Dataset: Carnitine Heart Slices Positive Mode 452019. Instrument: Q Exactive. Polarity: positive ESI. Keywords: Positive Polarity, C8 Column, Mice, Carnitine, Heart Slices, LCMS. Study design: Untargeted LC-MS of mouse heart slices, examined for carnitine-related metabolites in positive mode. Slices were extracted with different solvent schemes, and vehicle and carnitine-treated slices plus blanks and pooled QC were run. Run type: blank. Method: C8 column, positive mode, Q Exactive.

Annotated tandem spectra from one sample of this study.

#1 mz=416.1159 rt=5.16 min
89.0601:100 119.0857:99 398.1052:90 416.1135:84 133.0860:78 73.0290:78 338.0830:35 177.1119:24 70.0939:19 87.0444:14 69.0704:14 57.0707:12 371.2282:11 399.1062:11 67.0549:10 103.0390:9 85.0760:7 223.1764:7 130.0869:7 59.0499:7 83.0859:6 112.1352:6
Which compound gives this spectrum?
No annotation.

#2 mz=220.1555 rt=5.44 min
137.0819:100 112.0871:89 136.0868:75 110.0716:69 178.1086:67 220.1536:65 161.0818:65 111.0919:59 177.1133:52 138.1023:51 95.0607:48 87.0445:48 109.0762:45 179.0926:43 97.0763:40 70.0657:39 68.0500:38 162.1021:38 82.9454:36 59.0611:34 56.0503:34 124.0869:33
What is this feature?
Unassigned.

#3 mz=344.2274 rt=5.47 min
89.0601:100[C4H9O2+] 327.2013:51[C14H31O8+] 133.0859:47[C6H13O3+] 87.0445:29[C4H7O2+] 70.0658:17 177.1128:15[C8H17O4+] 60.0563:12 86.0968:8 328.2053:8 342.3706:7 80.9484:7 57.0705:4[C4H9+] 90.9769:4 286.0900:4 90.0633:4 95.0860:3 81.0703:3 175.0972:3
Which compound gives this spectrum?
[M+NH4]+ of C14H30O8: heptaethylene glycol, OCCOCCOCCOCCOCCOCCOCCO, or an isomer much like it. Class: Organooxygen compounds. Estimated probability 0.94.
Candidates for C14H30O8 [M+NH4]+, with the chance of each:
heptaethylene glycol, OCCOCCOCCOCCOCCOCCOCCO (46%)
other (54%)

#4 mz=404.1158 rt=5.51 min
404.1158:100[C14H23NNaO11+ precursor] 89.0601:15[C4H9O2+] 87.0444:12[C4H7O2+] 203.0521:10[C6H12NaO6+] 103.0395:10[C4H7O3+] 316.0994:8 133.0859:7[C6H13O3+] 283.2631:6 386.1064:5[C14H21NNaO10+] 242.0634:4[C8H13NNaO6+] 69.0452:4 178.0477:2[C7H9NNaO3+] 60.0563:2 402.3561:2 57.0706:2[C4H9+] 184.8892:2 62.9823:1 175.0977:1[C8H15O4+] 125.1418:1 284.2663:1 145.1007:1[C11H13+] 196.0211:1[C6H7NNaO5+]
What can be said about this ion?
Best formula C14H23NO11 as [M+Na]+; not identified further.

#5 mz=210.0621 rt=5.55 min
164.0566:100[C6H6N5O+] 210.0620:73[C7H8N5O3+ precursor] 152.0568:32[C5H6N5O+] 192.0514:21[C7H6N5O2+] 117.9596:19 153.0405:15[C5H5N4O2+] 135.0301:13[C5H3N4O+] 70.0657:11[C4H8N+] 69.0453:9[C3H5N2+] 150.1023:8 112.0507:8[C4H6N3O+] 60.0563:7 109.0762:7 125.0822:7 124.0873:6 59.0611:6 83.0609:6[C4H7N2+] 150.0658:5 170.0963:5 95.0860:5 91.0547:5 165.0606:5
What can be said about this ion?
C7H8N5O3+; most likely C7H7N5O3 as [M+H]+. No structure assigned. Estimated probability 0.92.
Candidates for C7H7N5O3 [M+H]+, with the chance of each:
O=C(CO)Nc1nc2nc[nH]c2c(=O)[nH]1 (in silico) (13%)
O=C(O)CN=c1nc(O)c2nc[nH]c2[nH]1 (13%)
6,7-dihydroxy-1,5,6,7-tetrahydroimidazo[1,2-a]purin-9-one, O=c1c2[nH]cnc2nc2n1C(O)C(O)N2 (7%)
other (67%)

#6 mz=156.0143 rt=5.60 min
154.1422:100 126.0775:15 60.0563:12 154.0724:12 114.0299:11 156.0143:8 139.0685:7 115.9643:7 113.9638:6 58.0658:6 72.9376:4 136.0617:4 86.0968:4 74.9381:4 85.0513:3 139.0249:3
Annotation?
Unassigned.

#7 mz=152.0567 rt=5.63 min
152.0566:100[C5H6N5O+ precursor] 135.0301:20[C5H3N4O+] 110.0350:9[C4H4N3O+] 88.0046:7 111.0205:4 150.0774:4 150.1277:3 89.0023:2 112.0181:2 115.9642:2 78.9994:2 109.0510:2[C4H5N4+] 128.0457:1 136.0335:1 133.9743:1 79.9972:1 126.0774:1 134.0461:1 117.9598:1
What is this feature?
Composition C5H6N5O+; not identified further. Class: Imidazopyrimidines. Estimated probability 1.00.

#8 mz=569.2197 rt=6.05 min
204.0865:100[C8H14NO5+] 138.0549:78[C7H8NO2+] 186.0761:53[C8H12NO4+] 144.0654:52[C6H10NO3+] 126.0550:50[C6H8NO2+] 84.0449:36[C4H6NO+] 70.0657:23[C4H8N+] 96.0447:23[C5H6NO+] 86.0969:23[C5H12N+] 84.0812:22[C5H10N+] 60.0451:20[C2H6NO+] 98.0604:20[C5H8NO+] 168.0653:17[C8H10NO3+] 72.0814:13[C4H10N+] 120.0808:11[C8H10N+] 129.1024:11[C6H13N2O+] 110.0715:10 97.0288:8[C5H5O2+] 366.1390:7[C14H24NO10+] 205.0903:6 109.0288:6[C6H5O2+] 136.0760:6[C8H10NO+]
Annotation?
Composition C22H37N2O15+; not identified further. Estimated probability 1.00.

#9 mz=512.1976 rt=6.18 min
138.0550:100[C7H8NO2+] 204.0866:41[C8H14NO5+] 168.0654:28[C8H10NO3+] 75.0446:20[C3H7O2+] 126.0550:17[C6H8NO2+] 186.0760:16[C8H12NO4+] 96.0447:14[C5H6NO+] 112.0507:12 144.0656:11[C6H10NO3+] 57.0343:9[C3H5O+] 70.0656:9[C4H8N+] 152.0570:9 84.0812:9[C5H10N+] 512.2025:9[C20H34NO14+ precursor] 84.0449:8[C4H6NO+] 366.1386:7[C14H24NO10+] 97.0289:7[C5H5O2+] 85.0290:7[C4H5O2+] 136.0619:6 81.0340:6[C5H5O+] 139.0585:6 86.0969:5[C5H12N+]
Annotation?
Composition C20H34NO14+; not identified further. Estimated probability 0.95.
